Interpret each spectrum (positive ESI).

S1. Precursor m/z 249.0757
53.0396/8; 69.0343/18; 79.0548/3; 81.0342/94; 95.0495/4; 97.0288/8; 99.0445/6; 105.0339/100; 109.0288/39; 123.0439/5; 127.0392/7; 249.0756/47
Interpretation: Ion formula C13H13O5+; adduct and structure open. Collision energy 27.5.
Chance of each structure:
vacciniin, O=C(OCC1OC(O)C(O)C(O)C1O)c1ccccc1 as [M+H-2H2O]+ 9%
O=C(OC1COC2C(O)C(O)OC12)c1ccccc1 as [M+H-H2O]+ 8%
O=C(OC1C(O)C2COC(O2)C1O)c1ccccc1 as [M+H-H2O]+ 7%
O=C(OC1COC2C(=O)COC12)c1ccccc1 as [M+H]+ 5%
something else 71%
Fragment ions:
53.0396 C4H5+
69.0343 C4H5O+
81.0342 C5H5O+
97.0288 C5H5O2+
99.0445 C5H7O2+
105.0339 C7H5O+
109.0288 C6H5O2+
123.0439 C7H7O2+
127.0392 C6H7O3+
249.0756 C13H13O5+ precursor

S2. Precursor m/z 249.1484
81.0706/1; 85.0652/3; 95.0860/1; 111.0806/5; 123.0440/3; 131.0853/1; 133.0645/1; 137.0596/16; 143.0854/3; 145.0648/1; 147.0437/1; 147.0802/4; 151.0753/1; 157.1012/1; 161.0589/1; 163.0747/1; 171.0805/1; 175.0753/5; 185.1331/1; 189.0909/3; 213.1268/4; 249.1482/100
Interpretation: Ion C15H21O3+, likely [M+H]+ of C15H20O3; structure open. Collision energy 27.5.
Fragment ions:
81.0706 C6H9+
85.0652 C5H9O+
95.0860 C7H11+
111.0806 C7H11O+
123.0440 C7H7O2+
131.0853 C10H11+
133.0645 C9H9O+
137.0596 C8H9O2+
143.0854 C11H11+
145.0648 C10H9O+
147.0437 C9H7O2+
147.0802 C10H11O+
151.0753 C9H11O2+ (C6H10O lost)
157.1012 C12H13+ (C3H8O3 lost)
161.0589 C10H9O2+ (C5H12O lost)
163.0747 C10H11O2+ (C5H10O lost)
171.0805 C12H11O+ (C3H10O2 lost)
175.0753 C11H11O2+ (C4H10O lost)
185.1331 C14H17+ (CH2O2 + H2O lost)
189.0909 C12H13O2+ (C3H8O lost)
213.1268 C15H17O+ (2 H2O lost)
249.1482 C15H21O3+ precursor

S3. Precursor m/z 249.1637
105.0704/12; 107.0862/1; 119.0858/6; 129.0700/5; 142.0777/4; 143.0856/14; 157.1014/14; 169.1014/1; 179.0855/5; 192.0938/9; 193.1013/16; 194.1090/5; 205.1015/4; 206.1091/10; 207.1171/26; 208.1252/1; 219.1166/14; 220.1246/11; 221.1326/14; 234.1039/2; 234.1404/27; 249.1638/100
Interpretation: Ion formula C19H21+; adduct and structure open. Collision energy 27.5.
Fragment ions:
105.0704 C8H9+
107.0862 C8H11+
119.0858 C9H11+
129.0700 C10H9+
142.0777 C11H10+•
143.0856 C11H11+
157.1014 C12H13+ (C7H8 lost)
169.1014 C13H13+ (C6H8 lost)
179.0855 C14H11+ (C5H10 lost)
192.0938 C15H12+•
193.1013 C15H13+ (C4H8 lost)
194.1090 C15H14+•
205.1015 C16H13+ (C3H8 lost)
206.1091 C16H14+•
207.1171 C16H15+ (C3H6 lost)
219.1166 C17H15+ (C2H6 lost)
220.1246 C17H16+•
221.1326 C17H17+ (C2H4 lost)
234.1404 C18H18+•
249.1638 C19H21+ precursor

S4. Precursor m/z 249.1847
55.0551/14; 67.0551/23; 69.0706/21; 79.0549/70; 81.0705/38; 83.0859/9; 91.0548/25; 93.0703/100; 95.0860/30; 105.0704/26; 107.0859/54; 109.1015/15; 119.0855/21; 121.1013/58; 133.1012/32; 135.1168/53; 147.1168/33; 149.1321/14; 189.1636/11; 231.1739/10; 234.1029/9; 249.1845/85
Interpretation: Ion formula C16H25O2+; adduct and structure open. Collision energy 27.5.
Fragment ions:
55.0551 C4H7+
67.0551 C5H7+
69.0706 C5H9+
79.0549 C6H7+
81.0705 C6H9+
83.0859 C6H11+
91.0548 C7H7+
93.0703 C7H9+
95.0860 C7H11+
105.0704 C8H9+
107.0859 C8H11+
109.1015 C8H13+
119.0855 C9H11+
121.1013 C9H13+
133.1012 C10H13+
135.1168 C10H15+
147.1168 C11H15+
149.1321 C11H17+
189.1636 C14H21+ (C2H4O2 lost)
231.1739 C16H23O+ (H2O lost)
249.1845 C16H25O2+ precursor

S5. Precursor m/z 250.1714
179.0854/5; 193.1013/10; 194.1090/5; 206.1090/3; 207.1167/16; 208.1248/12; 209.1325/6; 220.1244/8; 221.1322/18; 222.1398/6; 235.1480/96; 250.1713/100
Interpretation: Not annotated. Collision energy 27.5.

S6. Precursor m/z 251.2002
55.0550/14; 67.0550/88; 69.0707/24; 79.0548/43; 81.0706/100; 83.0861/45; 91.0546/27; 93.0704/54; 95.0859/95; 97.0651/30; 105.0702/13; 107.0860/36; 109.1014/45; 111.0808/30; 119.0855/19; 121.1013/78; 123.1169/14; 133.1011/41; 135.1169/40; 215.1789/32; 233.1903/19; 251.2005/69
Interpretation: Ion formula C16H27O2+; adduct and structure open. Class: Fatty Acyls. Collision energy 27.5.
Fragment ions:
55.0550 C4H7+
67.0550 C5H7+
69.0707 C5H9+
79.0548 C6H7+
81.0706 C6H9+
83.0861 C6H11+
91.0546 C7H7+
93.0704 C7H9+
95.0859 C7H11+
97.0651 C6H9O+
105.0702 C8H9+
107.0860 C8H11+
109.1014 C8H13+
111.0808 C7H11O+
119.0855 C9H11+
121.1013 C9H13+
123.1169 C9H15+
133.1011 C10H13+
135.1169 C10H15+
215.1789 C16H23+ (2 H2O lost)
233.1903 C16H25O+ (H2O lost)
251.2005 C16H27O2+ precursor

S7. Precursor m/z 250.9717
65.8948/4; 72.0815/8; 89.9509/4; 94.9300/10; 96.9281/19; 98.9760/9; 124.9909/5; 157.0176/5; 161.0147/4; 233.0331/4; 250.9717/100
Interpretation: Not annotated. Collision energy 27.5.

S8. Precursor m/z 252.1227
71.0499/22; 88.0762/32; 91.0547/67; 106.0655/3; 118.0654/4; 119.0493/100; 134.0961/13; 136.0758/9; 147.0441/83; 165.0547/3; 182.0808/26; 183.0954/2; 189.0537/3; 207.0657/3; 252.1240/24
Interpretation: Ion formula C13H18NO4+; adduct and structure open. Collision energy 27.5.
Fragment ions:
71.0499 C4H7O+
91.0547 C7H7+
119.0493 C8H7O+
147.0441 C9H7O2+
182.0808 C9H12NO3+ (C4H6O lost)
252.1240 C13H18NO4+ precursor

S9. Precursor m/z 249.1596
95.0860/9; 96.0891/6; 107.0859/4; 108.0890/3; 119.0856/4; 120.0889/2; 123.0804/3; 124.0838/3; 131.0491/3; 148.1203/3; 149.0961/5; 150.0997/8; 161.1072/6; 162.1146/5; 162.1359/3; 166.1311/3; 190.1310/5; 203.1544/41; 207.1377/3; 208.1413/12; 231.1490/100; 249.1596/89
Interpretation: Ion C14H21N2O2+, likely [M+H]+ of C14H20N2O2; structure open. Collision energy 27.5.
Chance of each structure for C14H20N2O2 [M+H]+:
O=C(O)CCCCc1ccc2c(n1)NCCCC2 19%
3-(4-cyclopentylpyrimidin-2-yl)-2,2-dimethylpropanoic acid, CC(C)(Cc1nccc(C2CCCC2)n1)C(=O)O 4%
something else 77%
Fragment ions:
95.0860 C7H11+
149.0961 C10H13O+
161.1072 C10H13N2+ (C4H8O2 lost)
203.1544 C13H19N2+ (CH2O2 lost)
231.1490 C14H19N2O+ (H2O lost)
249.1596 C14H21N2O2+ precursor

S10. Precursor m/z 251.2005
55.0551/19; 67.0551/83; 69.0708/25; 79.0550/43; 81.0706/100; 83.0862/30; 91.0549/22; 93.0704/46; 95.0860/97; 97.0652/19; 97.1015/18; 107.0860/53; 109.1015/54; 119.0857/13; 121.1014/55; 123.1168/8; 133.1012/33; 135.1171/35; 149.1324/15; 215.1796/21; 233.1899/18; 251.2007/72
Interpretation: Ion formula C16H27O2+; adduct and structure open. Class: Fatty Acyls. Collision energy 27.5.
Fragment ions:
55.0551 C4H7+
67.0551 C5H7+
69.0708 C5H9+
79.0550 C6H7+
81.0706 C6H9+
83.0862 C6H11+
91.0549 C7H7+
93.0704 C7H9+
95.0860 C7H11+
97.0652 C6H9O+
97.1015 C7H13+
107.0860 C8H11+
109.1015 C8H13+
119.0857 C9H11+
121.1014 C9H13+
123.1168 C9H15+
133.1012 C10H13+
135.1171 C10H15+
149.1324 C11H17+
215.1796 C16H23+ (2 H2O lost)
233.1899 C16H25O+ (H2O lost)
251.2007 C16H27O2+ precursor

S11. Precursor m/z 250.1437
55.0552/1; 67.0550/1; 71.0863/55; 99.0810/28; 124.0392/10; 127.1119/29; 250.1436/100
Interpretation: Ion formula C14H20NO3+; adduct and structure open. Collision energy 27.5.
Fragment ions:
71.0863 C5H11+
99.0810 C6H11O+
124.0392 C6H6NO2+
127.1119 C8H15O+
250.1436 C14H20NO3+ precursor

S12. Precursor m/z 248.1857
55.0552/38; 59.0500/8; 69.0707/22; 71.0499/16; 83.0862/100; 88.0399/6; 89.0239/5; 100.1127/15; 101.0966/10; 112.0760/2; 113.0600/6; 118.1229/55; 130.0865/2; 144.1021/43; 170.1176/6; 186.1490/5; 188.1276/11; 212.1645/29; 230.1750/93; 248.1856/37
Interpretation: Ion C12H26NO4+, likely [M+H]+ of C12H25NO4; structure open. Class: Fatty Acyls. Collision energy 27.5.
Fragment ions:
55.0552 C4H7+
59.0500 C3H7O+
69.0707 C5H9+
71.0499 C4H7O+
83.0862 C6H11+
88.0399 C3H6NO2+
89.0239 C3H5O3+
100.1127 C6H14N+
101.0966 C6H13O+
113.0600 C6H9O2+
118.1229 C6H16NO+
144.1021 C7H14NO2+
170.1176 C9H16NO2+ (C3H10O2 lost)
186.1490 C10H20NO2+ (C2H6O2 lost)
188.1276 C9H18NO3+ (C3H8O lost)
212.1645 C12H22NO2+ (2 H2O lost)
230.1750 C12H24NO3+ (H2O lost)
248.1856 C12H26NO4+ precursor

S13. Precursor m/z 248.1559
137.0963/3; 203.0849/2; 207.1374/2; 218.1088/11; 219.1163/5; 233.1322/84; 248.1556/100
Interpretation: No annotation. Collision energy 27.5.

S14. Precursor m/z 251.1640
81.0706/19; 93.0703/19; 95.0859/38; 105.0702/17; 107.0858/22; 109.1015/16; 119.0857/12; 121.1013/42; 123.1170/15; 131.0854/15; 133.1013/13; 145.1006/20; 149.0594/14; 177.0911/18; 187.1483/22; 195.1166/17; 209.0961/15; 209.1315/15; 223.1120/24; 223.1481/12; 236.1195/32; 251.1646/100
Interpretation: Ion C15H23O3+, likely [M+H]+ of C15H22O3; structure open. Collision energy 27.5.
Fragment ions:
81.0706 C6H9+
93.0703 C7H9+
95.0859 C7H11+
105.0702 C8H9+
107.0858 C8H11+
109.1015 C8H13+
119.0857 C9H11+
121.1013 C9H13+
123.1170 C9H15+
131.0854 C10H11+
133.1013 C10H13+
145.1006 C11H13+
149.0594 C9H9O2+
177.0911 C11H13O2+ (C4H10O lost)
187.1483 C14H19+ (CH2O2 + H2O lost)
251.1646 C15H23O3+ precursor

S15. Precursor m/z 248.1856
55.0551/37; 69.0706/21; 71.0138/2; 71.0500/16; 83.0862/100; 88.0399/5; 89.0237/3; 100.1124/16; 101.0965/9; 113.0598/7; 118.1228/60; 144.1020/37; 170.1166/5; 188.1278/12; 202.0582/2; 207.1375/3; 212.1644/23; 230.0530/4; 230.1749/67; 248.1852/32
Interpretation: Ion C12H26NO4+, likely [M+H]+ of C12H25NO4; structure open. Collision energy 27.5.
Fragment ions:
55.0551 C4H7+
69.0706 C5H9+
71.0500 C4H7O+
83.0862 C6H11+
88.0399 C3H6NO2+
100.1124 C6H14N+
101.0965 C6H13O+
113.0598 C6H9O2+
118.1228 C6H16NO+
144.1020 C7H14NO2+
188.1278 C9H18NO3+ (C3H8O lost)
212.1644 C12H22NO2+ (2 H2O lost)
230.1749 C12H24NO3+ (H2O lost)
248.1852 C12H26NO4+ precursor

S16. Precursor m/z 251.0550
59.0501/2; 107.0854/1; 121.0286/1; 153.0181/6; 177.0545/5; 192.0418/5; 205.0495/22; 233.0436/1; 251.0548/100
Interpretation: Ion C12H11O6+, likely [M+H]+ of C12H10O6; structure open. Class: Benzopyrans. Collision energy 27.5.
Chance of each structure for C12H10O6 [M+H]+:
3-(5,7-dihydroxy-4-oxochromen-2-yl)propanoic acid, O=C(O)CCc1cc(=O)c2c(O)cc(O)cc2o1 43%
something else 57%
Fragment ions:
153.0181 C7H5O4+ (C5H6O2 lost)
177.0545 C10H9O3+ (C2H2O3 lost)
192.0418 C10H8O4+•
205.0495 C11H9O4+ (CH2O2 lost)
251.0548 C12H11O6+ precursor

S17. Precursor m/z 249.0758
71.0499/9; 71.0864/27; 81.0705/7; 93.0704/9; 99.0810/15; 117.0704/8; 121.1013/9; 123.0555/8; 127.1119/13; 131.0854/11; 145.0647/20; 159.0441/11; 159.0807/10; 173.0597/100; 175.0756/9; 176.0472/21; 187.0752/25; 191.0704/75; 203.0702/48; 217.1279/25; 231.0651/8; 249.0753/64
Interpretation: Ion C13H13O5+, likely [M+H]+ of C13H12O5; structure open. Collision energy 27.5.
Fragment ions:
71.0499 C4H7O+
81.0705 C6H9+
93.0704 C7H9+
117.0704 C9H9+
131.0854 C10H11+
145.0647 C10H9O+
159.0441 C10H7O2+ (C3H6O3 lost)
159.0807 C11H11O+ (C2H2O4 lost)
173.0597 C11H9O2+ (C2H4O3 lost)
175.0756 C11H11O2+ (C2H2O3 lost)
176.0472 C10H8O3+•
187.0752 C12H11O2+ (CH2O3 lost)
191.0704 C11H11O3+ (C2H2O2 lost)
203.0702 C12H11O3+ (CH2O2 lost)
231.0651 C13H11O4+ (H2O lost)
249.0753 C13H13O5+ precursor

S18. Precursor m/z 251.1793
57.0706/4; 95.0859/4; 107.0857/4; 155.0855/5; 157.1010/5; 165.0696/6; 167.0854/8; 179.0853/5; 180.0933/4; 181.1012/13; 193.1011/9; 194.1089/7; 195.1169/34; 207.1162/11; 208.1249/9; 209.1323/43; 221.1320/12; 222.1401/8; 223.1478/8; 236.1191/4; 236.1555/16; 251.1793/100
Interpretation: Ion formula C19H23+; adduct and structure open. Collision energy 27.5.
Fragment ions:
57.0706 C4H9+
95.0859 C7H11+
107.0857 C8H11+
155.0855 C12H11+ (C7H12 lost)
157.1010 C12H13+ (C7H10 lost)
165.0696 C13H9+ (C6H14 lost)
167.0854 C13H11+ (C6H12 lost)
179.0853 C14H11+ (C5H12 lost)
180.0933 C14H12+•
181.1012 C14H13+ (C5H10 lost)
193.1011 C15H13+ (C4H10 lost)
194.1089 C15H14+•
195.1169 C15H15+ (C4H8 lost)
207.1162 C16H15+ (C3H8 lost)
208.1249 C16H16+•
209.1323 C16H17+ (C3H6 lost)
221.1320 C17H17+ (C2H6 lost)
222.1401 C17H18+•
223.1478 C17H19+ (C2H4 lost)
236.1555 C18H20+•
251.1793 C19H23+ precursor

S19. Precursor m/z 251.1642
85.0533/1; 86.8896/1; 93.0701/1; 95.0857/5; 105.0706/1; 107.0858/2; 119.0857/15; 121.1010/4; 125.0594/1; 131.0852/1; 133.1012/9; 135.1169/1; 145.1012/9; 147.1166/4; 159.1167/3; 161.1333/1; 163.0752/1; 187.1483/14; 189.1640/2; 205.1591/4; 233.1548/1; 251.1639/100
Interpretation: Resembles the [M+H-H2O]+ spectrum of 4,9-dihydroxy-6-methyl-3,10-dimethylidene-4,7,8,9,11,11a-hexahydro-3aH-cyclodeca[b]furan-2-one (C=C1CC2OC(=O)C(=C)C2C(O)C=C(C)CCC1O, m/z 247.1329); the precursor differs by +H4. That gives C15H23O3+. The scaffold is a hypothesis. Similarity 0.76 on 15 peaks. Collision energy 27.5.
Fragment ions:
93.0701 C7H9+
95.0857 C7H11+
105.0706 C8H9+
107.0858 C8H11+
119.0857 C9H11+
121.1010 C9H13+
131.0852 C10H11+
133.1012 C10H13+
135.1169 C10H15+
145.1012 C11H13+
147.1166 C11H15+
159.1167 C12H15+ (C3H8O3 lost)
161.1333 C12H17+ (C3H6O3 lost)
187.1483 C14H19+ (CH2O2 + H2O lost)
205.1591 C14H21O+ (CH2O2 lost)
251.1639 C15H23O3+ precursor

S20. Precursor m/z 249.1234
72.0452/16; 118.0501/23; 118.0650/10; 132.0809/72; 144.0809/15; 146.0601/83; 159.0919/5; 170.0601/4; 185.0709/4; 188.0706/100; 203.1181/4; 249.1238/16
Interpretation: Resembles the [M+H]+ spectrum of a known compound (CC(NC(Cc1c[nH]c2ccccc12)C(=O)O)C(O)O, m/z 279.1339); the precursor differs by -CH2O. That gives C13H16N2O3 ([M+H]+). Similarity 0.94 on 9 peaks. Collision energy 27.5.
Fragment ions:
72.0452 C3H6NO+
118.0501 C4H8NO3+
118.0650 C8H8N+
132.0809 C9H10N+
144.0809 C10H10N+
146.0601 C9H8NO+
170.0601 C11H8NO+ (C2H9NO2 lost)
188.0706 C11H10NO2+ (C2H7NO lost)
203.1181 C12H15N2O+ (CH2O2 lost)
249.1238 C13H17N2O3+ precursor

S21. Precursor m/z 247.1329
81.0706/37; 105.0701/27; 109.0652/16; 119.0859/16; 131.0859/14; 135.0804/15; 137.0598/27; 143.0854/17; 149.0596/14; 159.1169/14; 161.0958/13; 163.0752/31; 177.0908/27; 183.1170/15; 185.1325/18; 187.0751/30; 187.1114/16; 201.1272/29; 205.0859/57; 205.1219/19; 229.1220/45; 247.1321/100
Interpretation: Ion formula C15H19O3+; adduct and structure open. Collision energy 27.5.
Fragment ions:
81.0706 C6H9+
105.0701 C8H9+
109.0652 C7H9O+
119.0859 C9H11+
131.0859 C10H11+
135.0804 C9H11O+
137.0598 C8H9O2+
143.0854 C11H11+
149.0596 C9H9O2+ (C6H10O lost)
159.1169 C12H15+ (C3H4O3 lost)
161.0958 C11H13O+ (C4H6O2 lost)
163.0752 C10H11O2+ (C5H8O lost)
177.0908 C11H13O2+ (C4H6O lost)
183.1170 C14H15+ (CH2O2 + H2O lost)
185.1325 C14H17+ (CH2O3 lost)
187.0751 C12H11O2+ (C3H8O lost)
187.1114 C13H15O+ (C2H4O2 lost)
201.1272 C14H17O+ (CH2O2 lost)
205.0859 C12H13O3+ (C3H6 lost)
205.1219 C13H17O2+ (C2H2O lost)
229.1220 C15H17O2+ (H2O lost)
247.1321 C15H19O3+ precursor

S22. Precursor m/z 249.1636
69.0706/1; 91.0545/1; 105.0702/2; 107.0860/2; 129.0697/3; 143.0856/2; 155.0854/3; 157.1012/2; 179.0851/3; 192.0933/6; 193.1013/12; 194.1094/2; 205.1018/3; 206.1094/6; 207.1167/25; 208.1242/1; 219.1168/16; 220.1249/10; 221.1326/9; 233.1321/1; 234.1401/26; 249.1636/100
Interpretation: Ion formula C19H21+; adduct and structure open. Collision energy 27.5.
Fragment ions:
69.0706 C5H9+
105.0702 C8H9+
107.0860 C8H11+
129.0697 C10H9+
143.0856 C11H11+
155.0854 C12H11+ (C7H10 lost)
157.1012 C12H13+ (C7H8 lost)
179.0851 C14H11+ (C5H10 lost)
192.0933 C15H12+•
193.1013 C15H13+ (C4H8 lost)
205.1018 C16H13+ (C3H8 lost)
206.1094 C16H14+•
207.1167 C16H15+ (C3H6 lost)
219.1168 C17H15+ (C2H6 lost)
220.1249 C17H16+•
221.1326 C17H17+ (C2H4 lost)
233.1321 C18H17+ (CH4 lost)
234.1401 C18H18+•
249.1636 C19H21+ precursor

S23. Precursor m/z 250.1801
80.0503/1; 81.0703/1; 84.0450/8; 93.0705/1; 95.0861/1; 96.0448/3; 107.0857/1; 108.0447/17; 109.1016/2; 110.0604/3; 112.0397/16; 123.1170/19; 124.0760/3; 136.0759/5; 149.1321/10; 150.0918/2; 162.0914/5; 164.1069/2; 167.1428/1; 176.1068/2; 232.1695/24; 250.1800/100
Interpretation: Ion C15H24NO2+, likely [M+H]+ of C15H23NO2; structure open. Collision energy 27.5.
Fragment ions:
80.0503 C5H6N+
81.0703 C6H9+
84.0450 C4H6NO+
93.0705 C7H9+
95.0861 C7H11+
96.0448 C5H6NO+
108.0447 C6H6NO+
109.1016 C8H13+
110.0604 C6H8NO+
112.0397 C5H6NO2+
123.1170 C9H15+
124.0760 C7H10NO+
136.0759 C8H10NO+
149.1321 C11H17+
150.0918 C9H12NO+
162.0914 C10H12NO+ (C5H12O lost)
164.1069 C10H14NO+ (C5H10O lost)
167.1428 C11H19O+ (C4H5NO lost)
176.1068 C11H14NO+ (C4H10O lost)
232.1695 C15H22NO+ (H2O lost)
250.1800 C15H24NO2+ precursor

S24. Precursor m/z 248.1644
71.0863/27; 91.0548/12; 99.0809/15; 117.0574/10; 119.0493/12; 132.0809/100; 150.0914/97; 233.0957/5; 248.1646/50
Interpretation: Ion C15H22NO2+, likely [M+H]+ of C15H21NO2; structure open. Collision energy 27.5.
Fragment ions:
71.0863 C5H11+
91.0548 C7H7+
99.0809 C6H11O+
117.0574 C8H7N+•
119.0493 C8H7O+
132.0809 C9H10N+
150.0914 C9H12NO+ (C6H10O lost)
248.1646 C15H22NO2+ precursor

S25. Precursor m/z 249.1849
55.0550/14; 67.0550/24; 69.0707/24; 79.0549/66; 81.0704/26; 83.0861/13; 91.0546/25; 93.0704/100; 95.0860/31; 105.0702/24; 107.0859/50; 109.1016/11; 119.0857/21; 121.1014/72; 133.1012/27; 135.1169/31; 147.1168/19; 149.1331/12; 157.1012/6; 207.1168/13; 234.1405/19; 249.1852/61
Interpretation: Ion formula C16H25O2+; adduct and structure open. Collision energy 27.5.
Fragment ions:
55.0550 C4H7+
67.0550 C5H7+
69.0707 C5H9+
79.0549 C6H7+
81.0704 C6H9+
83.0861 C6H11+
91.0546 C7H7+
93.0704 C7H9+
95.0860 C7H11+
105.0702 C8H9+
107.0859 C8H11+
109.1016 C8H13+
119.0857 C9H11+
121.1014 C9H13+
133.1012 C10H13+
135.1169 C10H15+
147.1168 C11H15+
149.1331 C11H17+
249.1852 C16H25O2+ precursor

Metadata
Source given for the study: Taxus wallichiana var. chinensis
MS platform: Q Exactive
Data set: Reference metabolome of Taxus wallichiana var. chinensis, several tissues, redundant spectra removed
